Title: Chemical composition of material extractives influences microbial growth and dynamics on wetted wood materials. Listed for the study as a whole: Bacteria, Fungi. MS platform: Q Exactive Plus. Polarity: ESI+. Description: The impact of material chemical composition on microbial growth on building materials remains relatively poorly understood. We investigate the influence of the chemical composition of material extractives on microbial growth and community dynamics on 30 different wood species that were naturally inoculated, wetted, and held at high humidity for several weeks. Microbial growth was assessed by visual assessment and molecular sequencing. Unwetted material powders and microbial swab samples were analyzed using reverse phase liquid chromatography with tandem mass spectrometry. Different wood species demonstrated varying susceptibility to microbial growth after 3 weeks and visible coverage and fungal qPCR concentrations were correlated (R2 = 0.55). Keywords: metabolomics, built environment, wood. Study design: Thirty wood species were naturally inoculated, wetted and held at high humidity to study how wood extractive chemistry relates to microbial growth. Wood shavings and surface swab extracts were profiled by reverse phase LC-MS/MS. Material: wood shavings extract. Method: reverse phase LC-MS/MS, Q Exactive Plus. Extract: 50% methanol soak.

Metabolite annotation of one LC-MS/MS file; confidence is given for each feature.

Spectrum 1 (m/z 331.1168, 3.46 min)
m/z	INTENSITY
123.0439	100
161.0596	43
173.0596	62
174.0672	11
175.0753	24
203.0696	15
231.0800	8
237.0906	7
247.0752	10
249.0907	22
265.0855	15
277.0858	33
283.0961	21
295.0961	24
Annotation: Ion C18H19O6+, likely [M+H]+ of C18H18O6; structure open. Estimated probability 0.94.
Possible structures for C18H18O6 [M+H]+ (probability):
  sesamin dicatechol, Oc1ccc(C2OCC3C(c4ccc(O)c(O)c4)OCC23)cc1O, p=11%
  other, p=89%

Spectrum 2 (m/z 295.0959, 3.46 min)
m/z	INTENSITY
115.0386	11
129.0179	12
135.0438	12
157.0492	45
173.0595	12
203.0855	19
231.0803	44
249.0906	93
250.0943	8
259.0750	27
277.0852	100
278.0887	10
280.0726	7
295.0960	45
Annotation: Ion formula C18H15O4+; adduct and structure open. Estimated probability 0.99.

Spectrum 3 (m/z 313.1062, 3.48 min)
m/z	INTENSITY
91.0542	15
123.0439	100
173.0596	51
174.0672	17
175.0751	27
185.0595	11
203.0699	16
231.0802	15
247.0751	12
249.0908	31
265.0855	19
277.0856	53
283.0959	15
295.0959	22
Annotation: Ion C18H17O5+, likely [M+H]+ of C18H16O5; structure open. Estimated probability 0.79.

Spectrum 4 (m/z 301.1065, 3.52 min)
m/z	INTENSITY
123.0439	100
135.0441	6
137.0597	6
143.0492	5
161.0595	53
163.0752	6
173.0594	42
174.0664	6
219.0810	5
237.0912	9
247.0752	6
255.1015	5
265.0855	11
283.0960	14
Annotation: Ion formula C17H17O5+; adduct and structure open. Estimated probability 0.99.

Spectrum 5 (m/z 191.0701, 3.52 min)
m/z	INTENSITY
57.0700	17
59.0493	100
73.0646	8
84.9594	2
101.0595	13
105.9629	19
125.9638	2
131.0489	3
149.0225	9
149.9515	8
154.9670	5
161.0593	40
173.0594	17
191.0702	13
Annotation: Ion formula C11H11O3+; adduct and structure open. Estimated probability 0.97.

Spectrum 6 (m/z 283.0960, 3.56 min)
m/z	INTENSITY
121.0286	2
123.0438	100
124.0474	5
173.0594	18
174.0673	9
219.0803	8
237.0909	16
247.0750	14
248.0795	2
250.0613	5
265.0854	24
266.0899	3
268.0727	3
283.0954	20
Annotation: Peaks explained: 265.0854 C17H13O3+, 237.0909 C16H13O2+, 173.0594 C11H9O2+, 123.0438 C7H7O2+. Ion formula C17H15O4+; adduct and structure open. Possibly formed in the source. Estimated probability 0.97.

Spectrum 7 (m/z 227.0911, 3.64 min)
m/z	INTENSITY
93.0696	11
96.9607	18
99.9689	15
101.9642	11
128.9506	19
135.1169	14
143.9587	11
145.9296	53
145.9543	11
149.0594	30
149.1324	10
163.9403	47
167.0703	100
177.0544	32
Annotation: Ion C11H15O5+, likely [M+H]+ of C11H14O5; structure open. Estimated probability 0.91.

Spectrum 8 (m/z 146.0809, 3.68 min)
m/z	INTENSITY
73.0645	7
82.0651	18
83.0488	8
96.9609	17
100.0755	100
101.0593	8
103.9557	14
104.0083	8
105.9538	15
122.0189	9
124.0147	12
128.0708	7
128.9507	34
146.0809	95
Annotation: Ion C6H12NO3+, likely [M+H]+ of C6H11NO3; structure open. Likely class: Carboxylic acids and derivatives. Estimated probability 0.94.

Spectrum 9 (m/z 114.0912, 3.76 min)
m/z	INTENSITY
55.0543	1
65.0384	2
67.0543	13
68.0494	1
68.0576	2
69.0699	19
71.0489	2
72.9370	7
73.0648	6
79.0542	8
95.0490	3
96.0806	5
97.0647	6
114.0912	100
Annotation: Fragment formulas: 97.0647 C6H9O+, 96.0806 C6H10N+, 79.0542 C6H7+, 73.0648 C4H9O+, 69.0699 C5H9+, 67.0543 C5H7+. Ion formula C6H12NO+; adduct and structure open. Estimated probability 0.92.

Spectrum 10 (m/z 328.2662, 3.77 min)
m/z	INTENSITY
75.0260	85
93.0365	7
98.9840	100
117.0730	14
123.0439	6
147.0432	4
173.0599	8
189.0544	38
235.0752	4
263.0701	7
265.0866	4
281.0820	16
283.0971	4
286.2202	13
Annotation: Unassigned.

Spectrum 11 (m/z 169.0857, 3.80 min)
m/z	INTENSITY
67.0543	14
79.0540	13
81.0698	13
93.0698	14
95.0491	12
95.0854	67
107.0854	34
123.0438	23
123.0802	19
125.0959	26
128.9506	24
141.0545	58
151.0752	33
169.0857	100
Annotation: Main product ions: 151.0752 C9H11O2+, 141.0545 C7H9O3+, 125.0959 C8H13O+, 123.0438 C7H7O2+, 107.0854 C8H11+, 95.0854 C7H11+. Ion formula C9H13O3+; adduct and structure open. Estimated probability 0.99.

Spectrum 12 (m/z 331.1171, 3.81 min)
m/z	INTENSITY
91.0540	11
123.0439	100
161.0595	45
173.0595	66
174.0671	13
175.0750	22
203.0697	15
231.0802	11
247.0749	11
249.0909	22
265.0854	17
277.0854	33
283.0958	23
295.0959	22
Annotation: Peaks explained: 173.0595 C11H9O2+, 161.0595 C10H9O2+, 123.0439 C7H7O2+. Ion C18H19O6+, likely [M+H]+ of C18H18O6; structure open. Estimated probability 0.94.
Possible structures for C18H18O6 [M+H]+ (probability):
  sesamin dicatechol, Oc1ccc(C2OCC3C(c4ccc(O)c(O)c4)OCC23)cc1O, p=11%
  other, p=89%

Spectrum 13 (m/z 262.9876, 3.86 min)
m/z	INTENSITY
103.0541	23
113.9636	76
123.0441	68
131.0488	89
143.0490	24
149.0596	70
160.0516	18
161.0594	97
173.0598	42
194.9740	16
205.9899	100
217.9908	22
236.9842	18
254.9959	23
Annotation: Not annotated.

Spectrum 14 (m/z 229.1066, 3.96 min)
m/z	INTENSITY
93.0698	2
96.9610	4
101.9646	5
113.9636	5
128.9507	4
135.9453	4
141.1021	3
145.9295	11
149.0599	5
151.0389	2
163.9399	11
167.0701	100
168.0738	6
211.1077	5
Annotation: Ion formula C11H17O5+; adduct and structure open. This ion alone may not settle the call. Estimated probability 0.94.

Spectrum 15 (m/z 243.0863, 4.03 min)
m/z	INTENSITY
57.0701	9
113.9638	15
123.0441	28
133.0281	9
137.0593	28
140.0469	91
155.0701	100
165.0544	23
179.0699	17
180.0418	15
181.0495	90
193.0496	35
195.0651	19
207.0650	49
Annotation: Ion C11H15O6+, likely [M+H]+ of C11H14O6; structure open. Likely class: Organooxygen compounds. Estimated probability 0.97.
Possible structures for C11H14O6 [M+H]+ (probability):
  2,3-dihydroxy-1-(4-hydroxy-3,5-dimethoxyphenyl)propan-1-one, COc1cc(C(=O)C(O)CO)cc(OC)c1O, p=48%
  methyl 2-hydroxy-2-(4-hydroxy-3,5-dimethoxyphenyl)acetate, COC(=O)C(O)c1cc(OC)c(O)c(OC)c1, p=4%
  other, p=48%

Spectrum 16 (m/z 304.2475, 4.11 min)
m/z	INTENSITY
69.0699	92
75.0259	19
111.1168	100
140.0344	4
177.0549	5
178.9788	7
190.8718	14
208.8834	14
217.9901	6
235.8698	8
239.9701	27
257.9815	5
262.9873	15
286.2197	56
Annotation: Fragment formulas: 111.1168 C8H15+, 69.0699 C5H9+. Ion C16H34NO4+, likely [M+NH4]+ of C16H30O4; structure open. Estimated probability 0.98.
Possible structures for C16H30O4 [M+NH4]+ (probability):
  2,2,4-Trimethyl-1,3-pentadienol diisobutyrate, CC(C)C(=O)OCC(C)(C)C(OC(=O)C(C)C)C(C)C, p=35%
  (3-butanoyloxy-2,2,4-trimethylpentyl) butanoate, CCCC(=O)OCC(C)(C)C(OC(=O)CCC)C(C)C, p=5%
  2,4,4-trimethylpentane-1,3-diyl bis(2-methylpropanoate), CC(C)C(=O)OCC(C)C(OC(=O)C(C)C)C(C)(C)C, p=4%
  other, p=56%

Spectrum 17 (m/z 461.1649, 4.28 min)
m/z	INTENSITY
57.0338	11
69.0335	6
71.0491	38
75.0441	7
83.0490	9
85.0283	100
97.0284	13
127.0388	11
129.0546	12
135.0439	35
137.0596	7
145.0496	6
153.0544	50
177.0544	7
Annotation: Peaks explained: 153.0544 C8H9O3+, 85.0283 C4H5O2+. Level 3: related to the [M+H]+ ion of Verbasoside, CC1OC(OC2C(O)C(CO)OC(OCCc3ccc(O)c(O)c3)C2O)C(O)C(O)C1O, with -H2 (-2.0157 Da). That gives C20H28O12 ([M+H]+). The scaffold is a hypothesis.

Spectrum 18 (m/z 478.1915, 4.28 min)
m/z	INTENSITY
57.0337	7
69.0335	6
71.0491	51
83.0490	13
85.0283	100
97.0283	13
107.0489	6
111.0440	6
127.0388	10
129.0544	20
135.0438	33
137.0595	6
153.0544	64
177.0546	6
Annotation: Ion C20H32NO12+, likely [M+NH4]+ of C20H28O12; structure open. Estimated probability 0.98.

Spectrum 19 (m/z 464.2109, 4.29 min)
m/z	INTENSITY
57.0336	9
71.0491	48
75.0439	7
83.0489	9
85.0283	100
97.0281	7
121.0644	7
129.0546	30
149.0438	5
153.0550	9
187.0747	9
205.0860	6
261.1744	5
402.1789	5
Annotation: Main product ions: 187.0747 C12H11O2+, 129.0546 C6H9O3+, 85.0283 C4H5O2+, 71.0491 C4H7O+. Ion C20H34NO11+, likely [M+NH4]+ of C20H30O11; structure open. Estimated probability 0.98.
Possible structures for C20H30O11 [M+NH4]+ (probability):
  crosatoside B, CC1OC(OC2C(OCCc3ccc(O)cc3)OC(CO)C(O)C2O)C(O)C(O)C1O, p=7%
  CC1OC(OCC2OC(Oc3ccc(CCO)cc3)C(O)C(O)C2O)C(O)C(O)C1O, p=4%
  other, p=89%

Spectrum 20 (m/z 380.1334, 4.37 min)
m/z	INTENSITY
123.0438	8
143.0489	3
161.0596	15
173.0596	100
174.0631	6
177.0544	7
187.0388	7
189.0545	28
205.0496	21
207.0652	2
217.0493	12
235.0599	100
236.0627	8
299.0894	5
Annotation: Ion C18H22NO8+, likely [M+NH4]+ of C18H18O8; structure open. Estimated probability 0.98.

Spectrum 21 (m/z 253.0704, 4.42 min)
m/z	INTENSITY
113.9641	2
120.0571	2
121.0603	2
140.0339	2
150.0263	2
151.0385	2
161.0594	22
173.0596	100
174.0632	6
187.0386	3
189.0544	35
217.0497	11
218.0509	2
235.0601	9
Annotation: Ion C12H13O6+, likely [M+H]+ of C12H12O6; structure open. Estimated probability 0.86.

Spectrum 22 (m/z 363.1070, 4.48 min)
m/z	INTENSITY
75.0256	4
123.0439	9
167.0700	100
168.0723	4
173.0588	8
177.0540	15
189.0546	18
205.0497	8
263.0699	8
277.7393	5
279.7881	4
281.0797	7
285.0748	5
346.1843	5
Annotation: Ion formula C18H19O8+; adduct and structure open. This ion alone may not settle the call. Estimated probability 0.93.

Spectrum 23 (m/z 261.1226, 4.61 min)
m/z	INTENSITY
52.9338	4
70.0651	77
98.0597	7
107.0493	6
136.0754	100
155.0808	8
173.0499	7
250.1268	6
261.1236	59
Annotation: Fragments: 155.0808 C7H11N2O2+, 136.0754 C8H10NO+, 107.0493 C7H7O+, 98.0597 C5H8NO+, 70.0651 C4H8N+. [M+H]+, C14H16N2O3, O=C1C(Cc2ccc(O)cc2)N=C(O)C2CCCN12, cyclo(tyrosyl-prolyl) [level 2]. Belongs to Organic acids and derivatives / Carboxylic acids and derivatives.

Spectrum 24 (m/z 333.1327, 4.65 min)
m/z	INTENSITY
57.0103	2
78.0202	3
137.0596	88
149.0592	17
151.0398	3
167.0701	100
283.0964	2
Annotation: Ion formula C18H21O6+; adduct and structure open. Estimated probability 1.00.

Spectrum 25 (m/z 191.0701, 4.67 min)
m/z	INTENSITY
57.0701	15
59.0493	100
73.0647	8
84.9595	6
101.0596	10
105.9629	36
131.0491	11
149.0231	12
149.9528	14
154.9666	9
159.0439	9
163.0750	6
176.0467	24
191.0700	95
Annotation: Fragments: 149.0231 C8H5O3+, 59.0493 C3H7O+. Ion formula C11H11O3+; adduct and structure open. Estimated probability 0.97.

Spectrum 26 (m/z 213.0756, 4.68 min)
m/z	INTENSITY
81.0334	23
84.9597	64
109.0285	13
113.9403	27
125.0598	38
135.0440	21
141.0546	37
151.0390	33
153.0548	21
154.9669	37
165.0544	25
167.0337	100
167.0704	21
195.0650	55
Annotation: Ion C10H13O5+, likely [M+H]+ of C10H12O5; structure open. Likely class: Organooxygen compounds. Estimated probability 0.98.

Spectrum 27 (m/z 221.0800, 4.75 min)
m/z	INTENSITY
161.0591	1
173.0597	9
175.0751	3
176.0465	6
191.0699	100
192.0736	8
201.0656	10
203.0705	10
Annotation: Fragments: 203.0705 C12H11O3+, 191.0699 C11H11O3+. Ion C12H13O4+, likely [M+H]+ of C12H12O4; structure open. Estimated probability 0.86.

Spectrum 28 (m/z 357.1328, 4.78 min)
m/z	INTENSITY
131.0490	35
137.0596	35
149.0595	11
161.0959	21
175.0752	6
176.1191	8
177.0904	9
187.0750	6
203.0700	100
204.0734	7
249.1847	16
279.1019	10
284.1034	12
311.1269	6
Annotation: Main product ions: 279.1019 C18H15O3+, 203.0700 C12H11O3+, 161.0959 C11H13O+, 149.0595 C9H9O2+, 137.0596 C8H9O2+, 131.0490 C9H7O+. Ion formula C20H21O6+; adduct and structure open. Estimated probability 1.00.

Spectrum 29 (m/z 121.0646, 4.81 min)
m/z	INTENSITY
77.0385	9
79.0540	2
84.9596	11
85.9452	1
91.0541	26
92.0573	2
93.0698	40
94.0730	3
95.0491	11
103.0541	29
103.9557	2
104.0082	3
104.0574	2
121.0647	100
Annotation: Fragments: 103.0541 C8H7+, 93.0698 C7H9+. Ion formula C8H9O+; adduct and structure open. Estimated probability 1.00.

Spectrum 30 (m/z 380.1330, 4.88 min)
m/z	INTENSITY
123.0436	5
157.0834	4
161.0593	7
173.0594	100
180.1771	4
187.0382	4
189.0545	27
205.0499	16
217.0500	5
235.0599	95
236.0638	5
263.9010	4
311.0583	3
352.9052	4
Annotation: Peaks explained: 235.0599 C12H11O5+, 189.0545 C11H9O3+, 173.0594 C11H9O2+. Ion C18H22NO8+, likely [M+NH4]+ of C18H18O8; structure open. Estimated probability 0.98.
